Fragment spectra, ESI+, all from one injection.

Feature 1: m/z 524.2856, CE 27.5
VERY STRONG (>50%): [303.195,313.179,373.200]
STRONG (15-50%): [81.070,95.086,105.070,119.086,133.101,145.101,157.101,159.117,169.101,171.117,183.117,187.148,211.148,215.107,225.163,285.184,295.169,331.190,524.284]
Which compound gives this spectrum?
Likely formula C27H38O9 ([M+NH4]+, ion C27H42NO9+).
Peak formulas, by exact mass: m/z 81.070 C6H9+ | m/z 95.086 C7H11+ | m/z 105.070 C8H9+ | m/z 119.086 C9H11+ | m/z 133.101 C10H13+ | m/z 145.101 C11H13+ | m/z 157.101 C12H13+ | m/z 159.117 C12H15+ | m/z 169.101 C13H13+ | m/z 171.117 C13H15+ | m/z 183.117 C14H15+ | m/z 187.148 C14H19+ | m/z 211.148 C16H19+ | m/z 215.107 C14H15O2+ | m/z 225.163 C17H21+ | m/z 303.195 C19H27O3+ | m/z 313.179 C20H25O3+ | m/z 331.190 C20H27O4+ | m/z 373.200 C22H29O5+ | m/z 524.284 C27H42NO9+ (precursor)

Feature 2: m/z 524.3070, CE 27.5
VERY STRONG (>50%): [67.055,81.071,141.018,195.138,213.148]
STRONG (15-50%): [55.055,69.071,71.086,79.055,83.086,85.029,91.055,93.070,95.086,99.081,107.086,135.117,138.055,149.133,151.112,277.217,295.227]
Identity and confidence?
Ion formula C24H46NO11+; adduct and structure open. Class: Fatty Acyls.
Peak formulas, by exact mass: m/z 55.055 C4H7+ | m/z 67.055 C5H7+ | m/z 69.071 C5H9+ | m/z 71.086 C5H11+ | m/z 79.055 C6H7+ | m/z 81.071 C6H9+ | m/z 83.086 C6H11+ | m/z 85.029 C4H5O2+ | m/z 91.055 C7H7+ | m/z 93.070 C7H9+ | m/z 95.086 C7H11+ | m/z 99.081 C6H11O+ | m/z 107.086 C8H11+ | m/z 135.117 C10H15+ | m/z 141.018 C6H5O4+ | m/z 149.133 C11H17+ | m/z 151.112 C10H15O+ | m/z 195.138 C12H19O2+ | m/z 213.148 C12H21O3+ | m/z 277.217 C18H29O2+ | m/z 295.227 C18H31O3+

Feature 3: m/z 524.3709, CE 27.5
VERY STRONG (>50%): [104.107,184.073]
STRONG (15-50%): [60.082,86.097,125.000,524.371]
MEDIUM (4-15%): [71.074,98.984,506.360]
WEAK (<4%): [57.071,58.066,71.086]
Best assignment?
Lipid: LPC 18:0 (C26H54NO7P, [M+H]+). Branching and the place of the chain on the backbone are not determined.
Peak formulas, by exact mass: m/z 60.082 C3H10N+ | m/z 86.097 C5H12N+ | m/z 98.984 H4O4P+ | m/z 104.107 C5H14NO+ | m/z 125.000 C2H6O4P+ | m/z 184.073 C5H15NO4P+ | m/z 506.360 C26H53NO6P+ | m/z 524.371 C26H55NO7P+ (precursor)

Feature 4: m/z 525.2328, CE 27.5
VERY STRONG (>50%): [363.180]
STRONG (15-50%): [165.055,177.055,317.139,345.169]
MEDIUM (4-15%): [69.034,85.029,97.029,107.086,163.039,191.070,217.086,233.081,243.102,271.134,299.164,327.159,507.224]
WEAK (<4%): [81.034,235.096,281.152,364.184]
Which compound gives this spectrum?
Likely formula C26H36O11 ([M+H]+, ion C26H37O11+).
Peak formulas, by exact mass: m/z 69.034 C4H5O+ | m/z 85.029 C4H5O2+ | m/z 97.029 C5H5O2+ | m/z 107.086 C8H11+ | m/z 163.039 C9H7O3+ | m/z 165.055 C9H9O3+ | m/z 177.055 C10H9O3+ | m/z 191.070 C11H11O3+ | m/z 217.086 C13H13O3+ | m/z 233.081 C13H13O4+ | m/z 243.102 C15H15O3+ | m/z 271.134 C17H19O3+ | m/z 299.164 C19H23O3+ | m/z 317.139 C18H21O5+ | m/z 327.159 C20H23O4+ | m/z 345.169 C20H25O5+ | m/z 363.180 C20H27O6+ | m/z 507.224 C26H35O10+

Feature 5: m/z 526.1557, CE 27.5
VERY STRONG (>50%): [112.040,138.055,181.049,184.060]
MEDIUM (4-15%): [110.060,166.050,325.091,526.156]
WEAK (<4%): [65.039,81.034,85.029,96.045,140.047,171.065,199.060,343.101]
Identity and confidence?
Ion formula C23H28NO13+; adduct and structure open. Class: Tannins.
Peak formulas, by exact mass: m/z 110.060 C6H8NO+ | m/z 112.040 C5H6NO2+ | m/z 138.055 C7H8NO2+ | m/z 166.050 C8H8NO3+ | m/z 181.049 C9H9O4+ | m/z 184.060 C8H10NO4+ | m/z 325.091 C15H17O8+ | m/z 526.156 C23H28NO13+ (precursor)

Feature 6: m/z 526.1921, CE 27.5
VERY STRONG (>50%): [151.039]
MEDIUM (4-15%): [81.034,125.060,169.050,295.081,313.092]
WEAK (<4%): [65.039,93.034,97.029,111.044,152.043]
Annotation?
Likely formula C24H28O12 ([M+NH4]+, ion C24H32NO12+). Class: Tannins.
Peak formulas, by exact mass: m/z 81.034 C5H5O+ | m/z 125.060 C7H9O2+ | m/z 151.039 C8H7O3+ | m/z 169.050 C8H9O4+ | m/z 295.081 C14H15O7+ | m/z 313.092 C14H17O8+

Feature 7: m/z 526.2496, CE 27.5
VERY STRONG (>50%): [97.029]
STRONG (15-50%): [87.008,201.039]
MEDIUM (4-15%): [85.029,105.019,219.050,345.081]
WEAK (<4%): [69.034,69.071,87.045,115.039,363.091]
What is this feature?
Likely formula C22H36O13 ([M+NH4]+, ion C22H40NO13+).
Peak formulas, by exact mass: m/z 85.029 C4H5O2+ | m/z 87.008 C3H3O3+ | m/z 97.029 C5H5O2+ | m/z 105.019 C3H5O4+ | m/z 201.039 C8H9O6+ | m/z 219.050 C8H11O7+

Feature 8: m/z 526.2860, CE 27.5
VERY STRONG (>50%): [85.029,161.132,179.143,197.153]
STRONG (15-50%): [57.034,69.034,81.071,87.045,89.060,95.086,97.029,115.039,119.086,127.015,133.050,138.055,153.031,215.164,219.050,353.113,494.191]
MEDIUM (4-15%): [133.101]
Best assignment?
Ion formula C23H44NO12+; adduct and structure open. Class: Fatty Acyls.
Peak formulas, by exact mass: m/z 57.034 C3H5O+ | m/z 69.034 C4H5O+ | m/z 81.071 C6H9+ | m/z 85.029 C4H5O2+ | m/z 87.045 C4H7O2+ | m/z 89.060 C4H9O2+ | m/z 95.086 C7H11+ | m/z 97.029 C5H5O2+ | m/z 115.039 C5H7O3+ | m/z 119.086 C9H11+ | m/z 133.050 C5H9O4+ | m/z 133.101 C10H13+ | m/z 161.132 C12H17+ | m/z 179.143 C12H19O+ | m/z 197.153 C12H21O2+ | m/z 215.164 C12H23O3+ | m/z 219.050 C8H11O7+

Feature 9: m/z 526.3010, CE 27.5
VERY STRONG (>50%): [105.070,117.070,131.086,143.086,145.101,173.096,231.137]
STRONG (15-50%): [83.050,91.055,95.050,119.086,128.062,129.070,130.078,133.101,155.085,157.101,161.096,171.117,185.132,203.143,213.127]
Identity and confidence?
Likely formula C27H40O9 ([M+NH4]+, ion C27H44NO9+).
Peak formulas, by exact mass: m/z 83.050 C5H7O+ | m/z 91.055 C7H7+ | m/z 95.050 C6H7O+ | m/z 105.070 C8H9+ | m/z 117.070 C9H9+ | m/z 119.086 C9H11+ | m/z 128.062 C10H8+• | m/z 129.070 C10H9+ | m/z 130.078 C10H10+• | m/z 131.086 C10H11+ | m/z 133.101 C10H13+ | m/z 143.086 C11H11+ | m/z 145.101 C11H13+ | m/z 155.085 C12H11+ | m/z 157.101 C12H13+ | m/z 161.096 C11H13O+ | m/z 171.117 C13H15+ | m/z 173.096 C12H13O+ | m/z 185.132 C14H17+ | m/z 203.143 C14H19O+ | m/z 213.127 C15H17O+ | m/z 231.137 C15H19O2+

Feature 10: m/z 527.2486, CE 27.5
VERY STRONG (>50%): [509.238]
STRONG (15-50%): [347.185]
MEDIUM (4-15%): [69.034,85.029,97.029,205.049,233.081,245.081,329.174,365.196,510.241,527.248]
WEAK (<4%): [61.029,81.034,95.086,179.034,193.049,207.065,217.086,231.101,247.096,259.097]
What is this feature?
Ion formula C26H39O11+; adduct and structure open.
Peak formulas, by exact mass: m/z 69.034 C4H5O+ | m/z 85.029 C4H5O2+ | m/z 97.029 C5H5O2+ | m/z 205.049 C11H9O4+ | m/z 233.081 C13H13O4+ | m/z 245.081 C14H13O4+ | m/z 329.174 C20H25O4+ | m/z 347.185 C20H27O5+ | m/z 365.196 C20H29O6+ | m/z 509.238 C26H37O10+ | m/z 527.248 C26H39O11+ (precursor)

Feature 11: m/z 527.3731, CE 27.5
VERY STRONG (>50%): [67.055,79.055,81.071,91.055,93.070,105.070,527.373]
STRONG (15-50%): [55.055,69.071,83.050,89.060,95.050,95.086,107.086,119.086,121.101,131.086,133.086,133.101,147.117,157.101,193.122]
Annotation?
Ion formula C33H51O5+; adduct and structure open.
Peak formulas, by exact mass: m/z 55.055 C4H7+ | m/z 67.055 C5H7+ | m/z 69.071 C5H9+ | m/z 79.055 C6H7+ | m/z 81.071 C6H9+ | m/z 83.050 C5H7O+ | m/z 91.055 C7H7+ | m/z 93.070 C7H9+ | m/z 95.050 C6H7O+ | m/z 95.086 C7H11+ | m/z 105.070 C8H9+ | m/z 107.086 C8H11+ | m/z 119.086 C9H11+ | m/z 121.101 C9H13+ | m/z 131.086 C10H11+ | m/z 133.101 C10H13+ | m/z 147.117 C11H15+ | m/z 157.101 C12H13+ | m/z 193.122 C12H17O2+ | m/z 527.373 C33H51O5+ (precursor)

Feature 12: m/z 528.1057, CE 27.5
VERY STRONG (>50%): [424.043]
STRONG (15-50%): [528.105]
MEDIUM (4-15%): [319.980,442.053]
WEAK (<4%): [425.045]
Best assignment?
No confident match or formula.

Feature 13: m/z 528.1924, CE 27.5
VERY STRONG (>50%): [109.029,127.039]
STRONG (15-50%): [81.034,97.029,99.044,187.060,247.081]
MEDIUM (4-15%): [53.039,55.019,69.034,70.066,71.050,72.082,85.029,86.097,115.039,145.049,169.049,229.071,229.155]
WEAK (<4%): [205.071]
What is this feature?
Likely formula C20H30O15 ([M+NH4]+, ion C20H34NO15+). Class: Carboxylic acids and derivatives.
Peak formulas, by exact mass: m/z 53.039 C4H5+ | m/z 55.019 C3H3O+ | m/z 69.034 C4H5O+ | m/z 71.050 C4H7O+ | m/z 81.034 C5H5O+ | m/z 85.029 C4H5O2+ | m/z 97.029 C5H5O2+ | m/z 99.044 C5H7O2+ | m/z 109.029 C6H5O2+ | m/z 115.039 C5H7O3+ | m/z 127.039 C6H7O3+ | m/z 145.049 C6H9O4+ | m/z 169.049 C8H9O4+ | m/z 187.060 C8H11O5+ | m/z 229.071 C10H13O6+ | m/z 247.081 C10H15O7+

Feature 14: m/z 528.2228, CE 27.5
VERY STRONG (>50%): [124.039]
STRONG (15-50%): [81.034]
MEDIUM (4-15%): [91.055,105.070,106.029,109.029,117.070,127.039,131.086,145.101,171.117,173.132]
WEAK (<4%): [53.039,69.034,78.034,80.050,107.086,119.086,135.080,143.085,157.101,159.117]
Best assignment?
Ion formula C28H34NO9+; adduct and structure open.
Peak formulas, by exact mass: m/z 81.034 C5H5O+ | m/z 91.055 C7H7+ | m/z 105.070 C8H9+ | m/z 106.029 C6H4NO+ | m/z 109.029 C6H5O2+ | m/z 117.070 C9H9+ | m/z 124.039 C6H6NO2+ | m/z 127.039 C6H7O3+ | m/z 131.086 C10H11+ | m/z 145.101 C11H13+ | m/z 171.117 C13H15+ | m/z 173.132 C13H17+

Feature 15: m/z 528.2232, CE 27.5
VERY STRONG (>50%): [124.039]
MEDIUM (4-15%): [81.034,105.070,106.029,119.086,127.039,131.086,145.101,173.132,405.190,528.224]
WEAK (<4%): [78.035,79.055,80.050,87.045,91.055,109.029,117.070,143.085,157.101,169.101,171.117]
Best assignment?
Likely formula C28H33NO9 ([M+H]+, ion C28H34NO9+).
Peak formulas, by exact mass: m/z 81.034 C5H5O+ | m/z 105.070 C8H9+ | m/z 106.029 C6H4NO+ | m/z 119.086 C9H11+ | m/z 124.039 C6H6NO2+ | m/z 127.039 C6H7O3+ | m/z 131.086 C10H11+ | m/z 145.101 C11H13+ | m/z 173.132 C13H17+ | m/z 405.190 C22H29O7+ | m/z 528.224 C28H34NO9+ (precursor)

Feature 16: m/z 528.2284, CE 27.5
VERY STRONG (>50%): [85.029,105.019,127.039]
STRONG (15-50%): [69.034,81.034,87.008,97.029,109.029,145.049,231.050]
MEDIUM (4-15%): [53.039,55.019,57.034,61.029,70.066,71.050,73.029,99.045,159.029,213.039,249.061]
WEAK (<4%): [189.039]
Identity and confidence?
Likely formula C21H34O14 ([M+NH4]+, ion C21H38NO14+).
Peak formulas, by exact mass: m/z 53.039 C4H5+ | m/z 55.019 C3H3O+ | m/z 57.034 C3H5O+ | m/z 61.029 C2H5O2+ | m/z 69.034 C4H5O+ | m/z 71.050 C4H7O+ | m/z 73.029 C3H5O2+ | m/z 81.034 C5H5O+ | m/z 85.029 C4H5O2+ | m/z 87.008 C3H3O3+ | m/z 97.029 C5H5O2+ | m/z 99.045 C5H7O2+ | m/z 105.019 C3H5O4+ | m/z 109.029 C6H5O2+ | m/z 127.039 C6H7O3+ | m/z 145.049 C6H9O4+ | m/z 159.029 C6H7O5+ | m/z 213.039 C9H9O6+ | m/z 231.050 C9H11O7+ | m/z 249.061 C9H13O8+

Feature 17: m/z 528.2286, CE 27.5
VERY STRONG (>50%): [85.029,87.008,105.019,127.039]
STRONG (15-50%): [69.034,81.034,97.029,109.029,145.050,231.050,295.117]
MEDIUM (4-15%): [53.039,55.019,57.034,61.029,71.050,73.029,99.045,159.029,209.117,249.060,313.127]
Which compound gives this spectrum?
Likely formula C21H34O14 ([M+NH4]+, ion C21H38NO14+).
Peak formulas, by exact mass: m/z 53.039 C4H5+ | m/z 55.019 C3H3O+ | m/z 57.034 C3H5O+ | m/z 61.029 C2H5O2+ | m/z 69.034 C4H5O+ | m/z 71.050 C4H7O+ | m/z 73.029 C3H5O2+ | m/z 81.034 C5H5O+ | m/z 85.029 C4H5O2+ | m/z 87.008 C3H3O3+ | m/z 97.029 C5H5O2+ | m/z 99.045 C5H7O2+ | m/z 105.019 C3H5O4+ | m/z 109.029 C6H5O2+ | m/z 127.039 C6H7O3+ | m/z 145.050 C6H9O4+ | m/z 159.029 C6H7O5+ | m/z 209.117 C12H17O3+ | m/z 231.050 C9H11O7+ | m/z 249.060 C9H13O8+

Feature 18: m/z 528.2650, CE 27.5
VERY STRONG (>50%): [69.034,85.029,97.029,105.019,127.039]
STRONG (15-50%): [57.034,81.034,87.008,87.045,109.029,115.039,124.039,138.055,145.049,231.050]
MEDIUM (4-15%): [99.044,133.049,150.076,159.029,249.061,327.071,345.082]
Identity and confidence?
Ion formula C22H42NO13+; adduct and structure open.
Peak formulas, by exact mass: m/z 57.034 C3H5O+ | m/z 69.034 C4H5O+ | m/z 81.034 C5H5O+ | m/z 85.029 C4H5O2+ | m/z 87.008 C3H3O3+ | m/z 87.045 C4H7O2+ | m/z 97.029 C5H5O2+ | m/z 99.044 C5H7O2+ | m/z 105.019 C3H5O4+ | m/z 109.029 C6H5O2+ | m/z 115.039 C5H7O3+ | m/z 127.039 C6H7O3+ | m/z 133.049 C5H9O4+ | m/z 145.049 C6H9O4+ | m/z 150.076 C5H12NO4+ | m/z 159.029 C6H7O5+ | m/z 231.050 C9H11O7+ | m/z 249.061 C9H13O8+

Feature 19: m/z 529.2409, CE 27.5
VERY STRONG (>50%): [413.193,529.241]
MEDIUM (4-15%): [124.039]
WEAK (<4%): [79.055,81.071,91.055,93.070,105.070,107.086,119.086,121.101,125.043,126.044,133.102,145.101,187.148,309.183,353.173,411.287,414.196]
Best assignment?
Likely formula C27H38O9 ([M+Na]+, ion C27H38NaO9+).
Peak formulas, by exact mass: m/z 353.173 C20H26NaO4+ | m/z 413.193 C22H30NaO6+ | m/z 529.241 C27H38NaO9+ (precursor)

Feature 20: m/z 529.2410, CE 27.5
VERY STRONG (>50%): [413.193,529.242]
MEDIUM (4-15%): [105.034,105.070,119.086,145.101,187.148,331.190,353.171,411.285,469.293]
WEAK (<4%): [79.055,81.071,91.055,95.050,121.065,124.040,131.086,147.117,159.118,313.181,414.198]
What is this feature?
Likely formula C27H38O9 ([M+Na]+, ion C27H38NaO9+).
Peak formulas, by exact mass: m/z 81.071 C6H9+ | m/z 105.034 C7H5O+ | m/z 105.070 C8H9+ | m/z 119.086 C9H11+ | m/z 145.101 C11H13+ | m/z 159.118 C12H15+ | m/z 187.148 C14H19+ | m/z 331.190 C20H27O4+ | m/z 413.193 C22H30NaO6+ | m/z 529.242 C27H38NaO9+ (precursor)

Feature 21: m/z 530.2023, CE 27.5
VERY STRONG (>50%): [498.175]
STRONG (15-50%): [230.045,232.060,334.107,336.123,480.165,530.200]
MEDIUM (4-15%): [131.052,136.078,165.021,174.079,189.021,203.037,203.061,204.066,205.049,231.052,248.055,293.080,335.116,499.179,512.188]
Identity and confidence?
No annotation.

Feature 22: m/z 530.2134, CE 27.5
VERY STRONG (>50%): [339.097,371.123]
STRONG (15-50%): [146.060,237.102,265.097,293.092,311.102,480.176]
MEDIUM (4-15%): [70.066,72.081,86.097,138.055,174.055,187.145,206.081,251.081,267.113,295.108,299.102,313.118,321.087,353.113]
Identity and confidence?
Likely formula C26H31N3O9 ([M+H]+, ion C26H32N3O9+). Class: Carboxylic acids and derivatives.
Peak formulas, by exact mass: m/z 70.066 C4H8N+ | m/z 72.081 C4H10N+ | m/z 86.097 C5H12N+ | m/z 138.055 C7H8NO2+ | m/z 146.060 C9H8NO+ | m/z 174.055 C10H8NO2+ | m/z 187.145 C9H19N2O2+ | m/z 206.081 C11H12NO3+ | m/z 237.102 C15H13N2O+ | m/z 251.081 C15H11N2O2+ | m/z 265.097 C16H13N2O2+ | m/z 267.113 C16H15N2O2+ | m/z 293.092 C17H13N2O3+ | m/z 295.108 C17H15N2O3+ | m/z 311.102 C17H15N2O4+ | m/z 313.118 C17H17N2O4+ | m/z 321.087 C18H13N2O4+ | m/z 339.097 C18H15N2O5+ | m/z 353.113 C19H17N2O5+ | m/z 371.123 C19H19N2O6+ | m/z 480.176 C25H26N3O7+

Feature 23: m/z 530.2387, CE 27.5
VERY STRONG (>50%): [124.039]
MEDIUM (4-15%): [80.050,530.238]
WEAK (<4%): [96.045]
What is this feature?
Ion formula C28H36NO9+; adduct and structure open. Class: Prenol lipids.
Peak formulas, by exact mass: m/z 80.050 C5H6N+ | m/z 124.039 C6H6NO2+ | m/z 530.238 C28H36NO9+ (precursor)

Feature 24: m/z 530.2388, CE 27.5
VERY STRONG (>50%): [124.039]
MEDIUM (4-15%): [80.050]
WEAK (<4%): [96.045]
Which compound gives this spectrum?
Ion formula C28H36NO9+; adduct and structure open. Class: Prenol lipids.
Peak formulas, by exact mass: m/z 80.050 C5H6N+ | m/z 124.039 C6H6NO2+

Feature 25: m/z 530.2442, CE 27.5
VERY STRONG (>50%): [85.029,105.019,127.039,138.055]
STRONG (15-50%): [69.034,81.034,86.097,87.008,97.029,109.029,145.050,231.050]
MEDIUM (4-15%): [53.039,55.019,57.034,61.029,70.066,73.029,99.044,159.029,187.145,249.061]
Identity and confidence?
Ion formula C21H40NO14+; adduct and structure open.
Peak formulas, by exact mass: m/z 53.039 C4H5+ | m/z 55.019 C3H3O+ | m/z 57.034 C3H5O+ | m/z 61.029 C2H5O2+ | m/z 69.034 C4H5O+ | m/z 73.029 C3H5O2+ | m/z 81.034 C5H5O+ | m/z 85.029 C4H5O2+ | m/z 87.008 C3H3O3+ | m/z 97.029 C5H5O2+ | m/z 99.044 C5H7O2+ | m/z 105.019 C3H5O4+ | m/z 109.029 C6H5O2+ | m/z 127.039 C6H7O3+ | m/z 145.050 C6H9O4+ | m/z 159.029 C6H7O5+ | m/z 231.050 C9H11O7+ | m/z 249.061 C9H13O8+

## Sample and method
Study organism: Scutellaria barbata
Acquired on: Q Exactive
Title: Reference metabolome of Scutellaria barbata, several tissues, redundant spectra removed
